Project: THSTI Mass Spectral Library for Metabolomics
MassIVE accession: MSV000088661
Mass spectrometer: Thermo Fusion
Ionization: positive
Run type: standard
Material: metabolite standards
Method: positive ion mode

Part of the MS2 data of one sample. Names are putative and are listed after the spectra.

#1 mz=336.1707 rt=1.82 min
108.0443;8 (C6H6NO+)
118.0650;16 (C8H8N+)
128.0493;9 (C9H6N+)
130.0649;56 (C9H8N+)
132.0442;5 (C8H6NO+)
132.0806;8 (C9H10N+)
146.0598;100 (C9H8NO+ loss of C11H14N2O)
147.0676;31 (C9H9NO+•)
148.0754;5 (C9H10NO+ loss of C11H12N2O)
160.0753;46 (C10H10NO+ loss of C10H12N2O)
173.1069;10 (C11H13N2+ loss of C9H9NO2)
189.1018;13 (C11H13N2O+ loss of C9H9NO)
190.1097;6
191.1174;13 (C11H15N2O+ loss of C9H7NO)
#2 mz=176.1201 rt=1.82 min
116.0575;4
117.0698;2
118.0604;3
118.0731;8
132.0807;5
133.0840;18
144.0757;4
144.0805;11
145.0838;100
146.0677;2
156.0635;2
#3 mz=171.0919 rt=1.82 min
103.0542;6 (C8H7+ loss of C3H4N2)
115.0539;2
130.0649;87 (C9H8N+ loss of C2H3N)
143.0726;6
144.0805;16 (C10H10N+ loss of HCN)
146.0599;2
154.0648;8 (C11H8N+ loss of NH3)
155.0601;3
156.0681;7
169.0758;2
171.0913;100 (C11H11N2+ (precursor))
#4 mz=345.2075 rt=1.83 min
112.8955;6
130.0649;24 (C9H8N+)
132.0805;7 (C9H10N+)
144.0805;14 (C10H10N+)
171.0913;91 (C11H11N2+ loss of C11H14N2)
172.0991;15 (C11H12N2+•)
173.1069;100 (C11H13N2+ loss of C11H12N2)
174.1148;21 (C11H14N2+•)
245.1063;15 (C17H13N2+ loss of C5H12N2)
271.1222;19 (C19H15N2+ loss of C3H10N2)
288.1484;17 (C19H18N3+ loss of C3H7N)
302.1644;9 (C20H20N3+ loss of C2H5N)
314.1638;10 (C21H20N3+ loss of CH5N)
345.2061;38 (C22H25N4+ (precursor))
#5 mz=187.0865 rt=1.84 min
91.0541;11 (C7H7+ loss of C4H4N2O)
103.0541;8 (C8H7+ loss of C3H4N2O)
116.0491;12 (C8H6N+ loss of C3H5NO)
118.0649;56 (C8H8N+ loss of C3H3NO)
128.0491;13 (C9H6N+ loss of C2H5NO)
130.0650;65 (C9H8N+ loss of C2H3NO)
144.0439;8 (C9H6NO+ loss of C2H5N)
144.0806;27 (C10H10N+ loss of HNCO)
145.0757;8 (C9H9N2+ loss of C2H2O)
146.0598;24 (C9H8NO+ loss of C2H3N)
158.0595;29 (C10H8NO+ loss of CH3N)
159.0913;48 (C10H11N2+ loss of CO)
169.0758;7 (C11H9N2+ loss of H2O)
187.0861;100 (C11H11N2O+ (precursor))

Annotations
1 (336.1707): Likely formula C20H21N3O2 ([M+H]+, ion C20H22N3O2+).
2 (176.1201): No annotation.
3 (171.0919): Ion formula C11H11N2+; adduct and structure open. (p = 1.00) Co-elutes with 4, which gives this ion as a fragment: possibly formed in the source.
4 (345.2075): Ion formula C22H25N4+; adduct and structure open. (p = 0.99)
5 (187.0865): Ion formula C11H11N2O+; adduct and structure open. (p = 0.98)
